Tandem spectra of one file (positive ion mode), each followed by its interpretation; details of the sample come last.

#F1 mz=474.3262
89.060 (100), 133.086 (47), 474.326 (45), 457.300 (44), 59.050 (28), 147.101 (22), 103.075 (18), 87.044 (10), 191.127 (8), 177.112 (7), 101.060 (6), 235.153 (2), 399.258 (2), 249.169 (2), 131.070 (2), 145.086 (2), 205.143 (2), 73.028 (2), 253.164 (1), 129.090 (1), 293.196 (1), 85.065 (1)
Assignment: Likely formula C21H44O10 ([M+NH4]+, ion C21H48NO10+). Eluted at 227 s.
Peaks:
474.326 = C21H48NO10+ precursor
457.300 = C21H45O10+
191.127 = C9H19O4+
147.101 = C7H15O3+
103.075 = C5H11O2+
101.060 = C5H9O2+
89.060 = C4H9O2+
87.044 = C4H7O2+
59.050 = C3H7O+
Chance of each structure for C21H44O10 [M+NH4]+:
CCOCCOCCOCCOCCOCCOCCOCCOCCOCCOC, p=0.12
other, p=0.88

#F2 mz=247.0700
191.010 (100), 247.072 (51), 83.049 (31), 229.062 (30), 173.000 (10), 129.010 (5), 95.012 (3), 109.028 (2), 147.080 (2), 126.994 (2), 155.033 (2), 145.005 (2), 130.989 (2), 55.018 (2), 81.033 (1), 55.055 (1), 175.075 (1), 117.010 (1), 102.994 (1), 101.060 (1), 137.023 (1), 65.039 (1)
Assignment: No annotation. Eluted at 172 s.

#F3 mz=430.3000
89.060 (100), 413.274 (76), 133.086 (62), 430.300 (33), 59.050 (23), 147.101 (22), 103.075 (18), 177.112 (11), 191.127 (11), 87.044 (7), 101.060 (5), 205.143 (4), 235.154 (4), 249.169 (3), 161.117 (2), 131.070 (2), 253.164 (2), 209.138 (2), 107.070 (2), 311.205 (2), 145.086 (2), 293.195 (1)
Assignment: Likely formula C19H40O9 ([M+NH4]+, ion C19H44NO9+). Eluted at 219 s.
Peaks:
430.300 = C19H44NO9+ precursor
413.274 = C19H41O9+
191.127 = C9H19O4+
147.101 = C7H15O3+
103.075 = C5H11O2+
101.060 = C5H9O2+
89.060 = C4H9O2+
87.044 = C4H7O2+
59.050 = C3H7O+

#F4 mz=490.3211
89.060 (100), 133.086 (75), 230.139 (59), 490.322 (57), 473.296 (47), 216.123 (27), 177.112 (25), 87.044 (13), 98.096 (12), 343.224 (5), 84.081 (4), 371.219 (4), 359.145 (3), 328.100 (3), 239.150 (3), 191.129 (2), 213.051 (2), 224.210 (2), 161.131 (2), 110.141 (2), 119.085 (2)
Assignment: Composition C21H48NO11+; not identified further. Eluted at 199 s.
Peaks:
490.322 = C21H48NO11+ precursor
473.296 = C21H45O11+
230.139 = C11H20NO4+
216.123 = C10H18NO4+
89.060 = C4H9O2+
87.044 = C4H7O2+

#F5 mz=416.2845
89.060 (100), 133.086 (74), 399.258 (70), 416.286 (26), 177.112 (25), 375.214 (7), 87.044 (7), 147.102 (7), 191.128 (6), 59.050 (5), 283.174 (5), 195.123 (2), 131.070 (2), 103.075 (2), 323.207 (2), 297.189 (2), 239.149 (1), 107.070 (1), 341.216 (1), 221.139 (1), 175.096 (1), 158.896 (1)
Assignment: Likely formula C18H38O9 ([M+NH4]+, ion C18H42NO9+). Class: Organooxygen compounds. Eluted at 198 s.
Peaks:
416.286 = C18H42NO9+ precursor
399.258 = C18H39O9+
283.174 = C12H27O7+
191.128 = C9H19O4+
147.102 = C7H15O3+
89.060 = C4H9O2+
87.044 = C4H7O2+
59.050 = C3H7O+
Chance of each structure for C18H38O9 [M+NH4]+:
CC(O)COC(C)COCCOCCOCCOCCOCCOCCO (in silico), p=0.13
COCCOCCOCCOCCOCCOCCOCCOCCCO, p=0.05
COCCOCCOCCOCCOCCOCCOCCOCCOC, p=0.05
CC(CO)OCC(C)OCCOCCOCCOCCOCCOCCO (in silico), p=0.03
other, p=0.74

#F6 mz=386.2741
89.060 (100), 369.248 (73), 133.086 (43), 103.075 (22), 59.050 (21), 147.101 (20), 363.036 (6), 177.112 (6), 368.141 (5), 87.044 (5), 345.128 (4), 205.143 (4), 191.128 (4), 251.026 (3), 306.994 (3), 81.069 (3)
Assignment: Likely formula C17H36O8 ([M+NH4]+, ion C17H40NO8+). Class: Organooxygen compounds. Eluted at 210 s.
Peaks:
369.248 = C17H37O8+
205.143 = C10H21O4+
191.128 = C9H19O4+
147.101 = C7H15O3+
103.075 = C5H11O2+
89.060 = C4H9O2+
87.044 = C4H7O2+
59.050 = C3H7O+

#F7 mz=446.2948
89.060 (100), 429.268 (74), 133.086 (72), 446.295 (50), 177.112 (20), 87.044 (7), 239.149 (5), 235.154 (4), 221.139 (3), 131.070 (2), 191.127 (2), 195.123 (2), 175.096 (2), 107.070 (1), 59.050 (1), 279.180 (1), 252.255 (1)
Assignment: Likely formula C19H40O10 ([M+NH4]+, ion C19H44NO10+). Eluted at 187 s.
Peaks:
446.295 = C19H44NO10+ precursor
429.268 = C19H41O10+
239.149 = C10H23O6+
89.060 = C4H9O2+
87.044 = C4H7O2+
Chance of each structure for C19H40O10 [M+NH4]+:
CC(O)COCCOCCOCCOCCOCCOCCOCCOCCO, p=0.27
CC(CO)OCCOCCOCCOCCOCCOCCOCCOCCO (in silico), p=0.09
nonaethylene glycol monomethyl ether, COCCOCCOCCOCCOCCOCCOCCOCCOCCO, p=0.07
OCCCOCCOCCOCCOCCOCCOCCOCCOCCO (in silico), p=0.04
other, p=0.53

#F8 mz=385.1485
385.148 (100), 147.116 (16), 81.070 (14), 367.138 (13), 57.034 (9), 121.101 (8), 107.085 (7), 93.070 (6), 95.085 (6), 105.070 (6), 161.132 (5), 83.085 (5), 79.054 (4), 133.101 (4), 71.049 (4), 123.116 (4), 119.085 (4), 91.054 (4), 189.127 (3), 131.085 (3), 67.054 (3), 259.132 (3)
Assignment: Best ion formula, uncertain: C18H25O9+. Eluted at 223 s.
Peaks:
385.148 = C18H25O9+ precursor
367.138 = C18H23O8+
259.132 = C16H19O3+
189.127 = C13H17O+
161.132 = C12H17+
147.116 = C11H15+
131.085 = C10H11+
123.116 = C9H15+
121.101 = C9H13+
119.085 = C9H11+
107.085 = C8H11+
105.070 = C8H9+
95.085 = C7H11+
93.070 = C7H9+
91.054 = C7H7+
83.085 = C6H11+
81.070 = C6H9+
79.054 = C6H7+
71.049 = C4H7O+
67.054 = C5H7+
57.034 = C3H5O+

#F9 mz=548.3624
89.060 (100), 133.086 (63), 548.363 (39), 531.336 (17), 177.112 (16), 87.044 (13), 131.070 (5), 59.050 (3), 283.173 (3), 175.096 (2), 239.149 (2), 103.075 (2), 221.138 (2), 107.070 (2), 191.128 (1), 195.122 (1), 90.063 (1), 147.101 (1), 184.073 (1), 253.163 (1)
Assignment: Likely formula C24H50O12 ([M+NH4]+, ion C24H54NO12+). Eluted at 231 s.
Peaks:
548.363 = C24H54NO12+ precursor
531.336 = C24H51O12+
131.070 = C6H11O3+
89.060 = C4H9O2+
87.044 = C4H7O2+
Chance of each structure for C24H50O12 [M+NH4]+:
CCOCCOCCOCCOCCOCCOCCOCCOCCOCCOCCOCCO (in silico), p=0.13
other, p=0.87

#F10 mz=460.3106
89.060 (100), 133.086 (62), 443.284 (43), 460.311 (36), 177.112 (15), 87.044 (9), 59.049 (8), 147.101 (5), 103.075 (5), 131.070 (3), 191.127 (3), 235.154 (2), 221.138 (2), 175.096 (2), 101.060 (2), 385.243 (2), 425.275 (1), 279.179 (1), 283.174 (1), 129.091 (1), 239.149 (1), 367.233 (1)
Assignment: Likely formula C20H42O10 ([M+NH4]+, ion C20H46NO10+). Eluted at 205 s.
Peaks:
460.311 = C20H46NO10+ precursor
443.284 = C20H43O10+
147.101 = C7H15O3+
103.075 = C5H11O2+
89.060 = C4H9O2+
87.044 = C4H7O2+
59.049 = C3H7O+

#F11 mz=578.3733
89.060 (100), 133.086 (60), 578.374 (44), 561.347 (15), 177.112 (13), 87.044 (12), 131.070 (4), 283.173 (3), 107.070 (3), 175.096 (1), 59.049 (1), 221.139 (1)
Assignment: Likely formula C25H52O13 ([M+NH4]+, ion C25H56NO13+). Class: Organooxygen compounds. Eluted at 219 s.
Peaks:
578.374 = C25H56NO13+ precursor
561.347 = C25H53O13+
131.070 = C6H11O3+
89.060 = C4H9O2+
87.044 = C4H7O2+
Chance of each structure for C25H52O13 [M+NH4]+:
COCCOCCOCCOCCOCCOCCOCCOCCOCCOCCOCCOCCO, p=0.30
CC(O)COCCOCCOCCOCCOCCOCCOCCOCCOCCOCCOCCO, p=0.13
OCCCOCCOCCOCCOCCOCCOCCOCCOCCOCCOCCOCCO (in silico), p=0.04
other, p=0.53

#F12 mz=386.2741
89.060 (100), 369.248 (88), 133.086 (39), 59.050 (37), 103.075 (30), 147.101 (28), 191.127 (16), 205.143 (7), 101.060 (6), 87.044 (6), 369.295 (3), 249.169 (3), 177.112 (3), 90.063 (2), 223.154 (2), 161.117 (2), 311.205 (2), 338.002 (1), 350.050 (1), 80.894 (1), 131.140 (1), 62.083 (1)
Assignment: Likely formula C17H36O8 ([M+NH4]+, ion C17H40NO8+). Eluted at 205 s.
Peaks:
369.248 = C17H37O8+
205.143 = C10H21O4+
191.127 = C9H19O4+
147.101 = C7H15O3+
103.075 = C5H11O2+
101.060 = C5H9O2+
89.060 = C4H9O2+
87.044 = C4H7O2+
59.050 = C3H7O+

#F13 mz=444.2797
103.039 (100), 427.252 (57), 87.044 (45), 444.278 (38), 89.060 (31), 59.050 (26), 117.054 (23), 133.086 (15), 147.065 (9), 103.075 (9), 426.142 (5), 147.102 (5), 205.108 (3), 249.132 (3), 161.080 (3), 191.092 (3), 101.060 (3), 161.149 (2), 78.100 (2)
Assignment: Likely formula C19H38O10 ([M+NH4]+, ion C19H42NO10+). Class: Carboxylic acids and derivatives. Eluted at 226 s.
Peaks:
444.278 = C19H42NO10+ precursor
427.252 = C19H39O10+
147.102 = C7H15O3+
147.065 = C6H11O4+
117.054 = C5H9O3+
103.075 = C5H11O2+
103.039 = C4H7O3+
89.060 = C4H9O2+
87.044 = C4H7O2+
59.050 = C3H7O+
Chance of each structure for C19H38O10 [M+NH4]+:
CCOC(=O)COCCOCCOCCOCCOCCOCCOCCOC, p=0.27
CCOCCOCCOCCOCCOCCOCCOCCOCC(=O)OC, p=0.04
other, p=0.69

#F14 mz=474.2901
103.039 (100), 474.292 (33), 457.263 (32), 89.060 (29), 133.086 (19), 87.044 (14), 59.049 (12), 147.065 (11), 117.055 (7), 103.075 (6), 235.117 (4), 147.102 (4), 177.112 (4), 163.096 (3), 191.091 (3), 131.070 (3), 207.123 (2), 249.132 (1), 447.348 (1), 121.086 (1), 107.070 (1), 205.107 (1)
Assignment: Likely formula C20H40O11 ([M+NH4]+, ion C20H44NO11+). Eluted at 212 s.
Peaks:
474.292 = C20H44NO11+ precursor
457.263 = C20H41O11+
235.117 = C10H19O6+
147.065 = C6H11O4+
117.055 = C5H9O3+
103.075 = C5H11O2+
103.039 = C4H7O3+
89.060 = C4H9O2+
87.044 = C4H7O2+
59.049 = C3H7O+
Chance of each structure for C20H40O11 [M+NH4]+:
CCOC(=O)COCCOCCOCCOCCOCCOCCOCCOCCO (in silico), p=0.19
other, p=0.81

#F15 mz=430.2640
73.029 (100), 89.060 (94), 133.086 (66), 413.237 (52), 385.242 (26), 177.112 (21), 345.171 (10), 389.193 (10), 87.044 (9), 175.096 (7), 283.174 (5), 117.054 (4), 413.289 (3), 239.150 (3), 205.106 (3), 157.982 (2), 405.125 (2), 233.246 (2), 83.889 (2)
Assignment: Likely formula C18H36O10 ([M+NH4]+, ion C18H40NO10+). Eluted at 209 s.
Peaks:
413.237 = C18H37O10+
385.242 = C17H37O9+
175.096 = C8H15O4+
89.060 = C4H9O2+
87.044 = C4H7O2+
73.029 = C3H5O2+
Chance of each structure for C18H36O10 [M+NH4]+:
COCCOCCOCCOCCOCCOCCOCCOCCOC=O, p=0.18
other, p=0.82

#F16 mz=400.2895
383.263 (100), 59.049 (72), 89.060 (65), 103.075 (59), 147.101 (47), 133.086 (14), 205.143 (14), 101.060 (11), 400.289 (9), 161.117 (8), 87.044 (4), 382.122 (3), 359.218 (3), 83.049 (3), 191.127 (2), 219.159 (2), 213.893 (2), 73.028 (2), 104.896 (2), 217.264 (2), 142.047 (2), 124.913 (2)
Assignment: Likely formula C18H38O8 ([M+NH4]+, ion C18H42NO8+). Class: Organooxygen compounds. Eluted at 234 s.
Peaks:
400.289 = C18H42NO8+ precursor
383.263 = C18H39O8+
205.143 = C10H21O4+
161.117 = C8H17O3+
147.101 = C7H15O3+
103.075 = C5H11O2+
101.060 = C5H9O2+
89.060 = C4H9O2+
87.044 = C4H7O2+
59.049 = C3H7O+

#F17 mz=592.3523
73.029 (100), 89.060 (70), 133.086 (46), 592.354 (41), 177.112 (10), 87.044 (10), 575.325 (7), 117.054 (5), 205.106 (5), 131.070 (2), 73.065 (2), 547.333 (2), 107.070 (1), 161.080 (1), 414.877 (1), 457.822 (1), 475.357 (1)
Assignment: Likely formula C25H50O14 ([M+NH4]+, ion C25H54NO14+). Eluted at 229 s.
Peaks:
592.354 = C25H54NO14+ precursor
575.325 = C25H51O14+
205.106 = C9H17O5+
117.054 = C5H9O3+
89.060 = C4H9O2+
87.044 = C4H7O2+
73.029 = C3H5O2+
Chance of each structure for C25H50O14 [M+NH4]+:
O=COCCOCCOCCOCCOCCOCCOCCOCCOCCOCCOCCOCCO (in silico), p=0.19
COC(=O)COCCOCCOCCOCCOCCOCCOCCOCCOCCOCCOCCO, p=0.05
O=C(O)CCOCCOCCOCCOCCOCCOCCOCCOCCOCCOCCOCCO, p=0.04
other, p=0.72

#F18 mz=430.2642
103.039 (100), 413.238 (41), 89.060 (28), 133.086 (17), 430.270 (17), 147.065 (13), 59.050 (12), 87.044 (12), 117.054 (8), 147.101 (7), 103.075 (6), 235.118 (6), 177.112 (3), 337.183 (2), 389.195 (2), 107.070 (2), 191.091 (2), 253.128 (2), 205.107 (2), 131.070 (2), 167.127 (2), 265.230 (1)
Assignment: Likely formula C18H36O10 ([M+NH4]+, ion C18H40NO10+). Eluted at 200 s.
Peaks:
413.238 = C18H37O10+
235.118 = C10H19O6+
147.101 = C7H15O3+
147.065 = C6H11O4+
117.054 = C5H9O3+
103.075 = C5H11O2+
103.039 = C4H7O3+
89.060 = C4H9O2+
87.044 = C4H7O2+
59.050 = C3H7O+
Chance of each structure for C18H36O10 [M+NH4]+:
COCCOCCOCCOCCOCCOCCOCCOCC(=O)OC, p=0.34
CCOC(=O)COCCOCCOCCOCCOCCOCCOCCO, p=0.11
COCCOCCOCCOCCOCCOCCOCCOCCC(=O)O, p=0.10
other, p=0.45

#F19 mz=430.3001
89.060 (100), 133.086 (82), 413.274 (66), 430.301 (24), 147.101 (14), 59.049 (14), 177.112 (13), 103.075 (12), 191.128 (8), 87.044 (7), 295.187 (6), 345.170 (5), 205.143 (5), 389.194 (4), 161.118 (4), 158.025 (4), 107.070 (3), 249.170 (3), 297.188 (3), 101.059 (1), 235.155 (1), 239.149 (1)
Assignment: Likely formula C19H40O9 ([M+NH4]+, ion C19H44NO9+). Eluted at 223 s.
Peaks:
430.301 = C19H44NO9+ precursor
413.274 = C19H41O9+
205.143 = C10H21O4+
191.128 = C9H19O4+
147.101 = C7H15O3+
103.075 = C5H11O2+
89.060 = C4H9O2+
87.044 = C4H7O2+
59.049 = C3H7O+

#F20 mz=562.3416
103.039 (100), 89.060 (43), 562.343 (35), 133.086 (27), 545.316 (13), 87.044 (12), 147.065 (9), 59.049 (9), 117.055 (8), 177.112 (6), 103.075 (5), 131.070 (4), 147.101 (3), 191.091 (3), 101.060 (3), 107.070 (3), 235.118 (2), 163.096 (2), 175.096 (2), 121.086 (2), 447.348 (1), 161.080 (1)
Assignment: Likely formula C24H48O13 ([M+NH4]+, ion C24H52NO13+). Eluted at 234 s.
Peaks:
562.343 = C24H52NO13+ precursor
545.316 = C24H49O13+
147.065 = C6H11O4+
117.055 = C5H9O3+
103.075 = C5H11O2+
103.039 = C4H7O3+
89.060 = C4H9O2+
87.044 = C4H7O2+
59.049 = C3H7O+
Chance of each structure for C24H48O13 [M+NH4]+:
CCOC(=O)COCCOCCOCCOCCOCCOCCOCCOCCOCCOCCO (in silico), p=0.19
COC(=O)CCOCCOCCOCCOCCOCCOCCOCCOCCOCCOCCO, p=0.03
other, p=0.78

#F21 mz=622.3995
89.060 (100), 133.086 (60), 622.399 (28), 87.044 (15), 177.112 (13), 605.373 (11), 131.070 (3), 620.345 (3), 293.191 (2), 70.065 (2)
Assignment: Likely formula C27H56O14 ([M+NH4]+, ion C27H60NO14+). Eluted at 228 s.
Peaks:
622.399 = C27H60NO14+ precursor
605.373 = C27H57O14+
89.060 = C4H9O2+
87.044 = C4H7O2+
Chance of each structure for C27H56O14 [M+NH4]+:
COCCOCCOCCOCCOCCOCCOCCOCCOCCOCCOCCOCCOCCO, p=0.30
CC(O)COCCOCCOCCOCCOCCOCCOCCOCCOCCOCCOCCOCCO (in silico), p=0.04
other, p=0.66

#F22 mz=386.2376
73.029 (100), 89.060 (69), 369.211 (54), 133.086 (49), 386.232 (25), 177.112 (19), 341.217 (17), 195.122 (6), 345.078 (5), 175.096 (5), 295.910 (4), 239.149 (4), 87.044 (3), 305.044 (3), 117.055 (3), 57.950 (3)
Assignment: Likely formula C16H32O9 ([M+NH4]+, ion C16H36NO9+). Eluted at 194 s.
Peaks:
369.211 = C16H33O9+
341.217 = C15H33O8+
195.122 = C8H19O5+
175.096 = C8H15O4+
89.060 = C4H9O2+
73.029 = C3H5O2+
Chance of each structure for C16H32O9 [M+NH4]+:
COCCOCCOCCOCCOCCOCCOCCOC=O, p=0.43
other, p=0.57

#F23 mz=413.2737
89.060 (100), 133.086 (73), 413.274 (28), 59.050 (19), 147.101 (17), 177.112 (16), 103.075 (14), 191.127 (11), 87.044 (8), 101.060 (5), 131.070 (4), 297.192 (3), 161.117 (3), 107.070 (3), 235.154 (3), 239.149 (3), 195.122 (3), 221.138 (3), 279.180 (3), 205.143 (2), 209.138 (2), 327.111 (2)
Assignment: Likely formula C19H40O9 ([M+H]+, ion C19H41O9+). Class: Organooxygen compounds. Eluted at 222 s.
Peaks:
413.274 = C19H41O9+ precursor
191.127 = C9H19O4+
147.101 = C7H15O3+
103.075 = C5H11O2+
101.060 = C5H9O2+
89.060 = C4H9O2+
87.044 = C4H7O2+
59.050 = C3H7O+

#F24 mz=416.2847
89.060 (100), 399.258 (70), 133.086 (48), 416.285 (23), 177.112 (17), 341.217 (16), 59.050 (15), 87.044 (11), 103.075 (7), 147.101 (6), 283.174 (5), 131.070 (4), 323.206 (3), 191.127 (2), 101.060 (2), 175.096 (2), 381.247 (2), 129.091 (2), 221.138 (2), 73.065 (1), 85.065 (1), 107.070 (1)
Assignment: Likely formula C18H38O9 ([M+NH4]+, ion C18H42NO9+). Eluted at 190 s.
Peaks:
416.285 = C18H42NO9+ precursor
399.258 = C18H39O9+
341.217 = C15H33O8+
283.174 = C12H27O7+
147.101 = C7H15O3+
103.075 = C5H11O2+
89.060 = C4H9O2+
87.044 = C4H7O2+
59.050 = C3H7O+
Chance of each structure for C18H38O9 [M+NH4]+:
CC(O)COC(C)COCCOCCOCCOCCOCCOCCO (in silico), p=0.13
COCCOCCOCCOCCOCCOCCOCCOCCCO, p=0.05
COCCOCCOCCOCCOCCOCCOCCOCCOC, p=0.05
CC(CO)OCC(C)OCCOCCOCCOCCOCCOCCO (in silico), p=0.03
other, p=0.74

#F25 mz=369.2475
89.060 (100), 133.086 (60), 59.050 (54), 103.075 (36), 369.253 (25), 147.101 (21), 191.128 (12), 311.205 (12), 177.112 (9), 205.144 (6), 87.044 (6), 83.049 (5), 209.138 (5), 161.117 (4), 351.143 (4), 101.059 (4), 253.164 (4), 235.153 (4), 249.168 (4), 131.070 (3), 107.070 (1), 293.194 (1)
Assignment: Likely formula C17H36O8 ([M+H]+, ion C17H37O8+). Eluted at 202 s.
Peaks:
311.205 = C14H31O7+
253.164 = C11H25O6+
209.138 = C9H21O5+
205.144 = C10H21O4+
191.128 = C9H19O4+
161.117 = C8H17O3+
147.101 = C7H15O3+
103.075 = C5H11O2+
101.059 = C5H9O2+
89.060 = C4H9O2+
87.044 = C4H7O2+
83.049 = C5H7O+
59.050 = C3H7O+

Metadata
Organisms in the study include: Phaeomoniella chlamydospora, Phaeoacremonium aleophilum, Eutypa lata
Mass spectrometer: Q Exactive
Study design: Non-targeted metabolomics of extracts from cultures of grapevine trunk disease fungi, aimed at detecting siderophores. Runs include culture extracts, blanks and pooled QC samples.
This injection: material: fungal culture extract
Title: Fungal Siderophores
Repository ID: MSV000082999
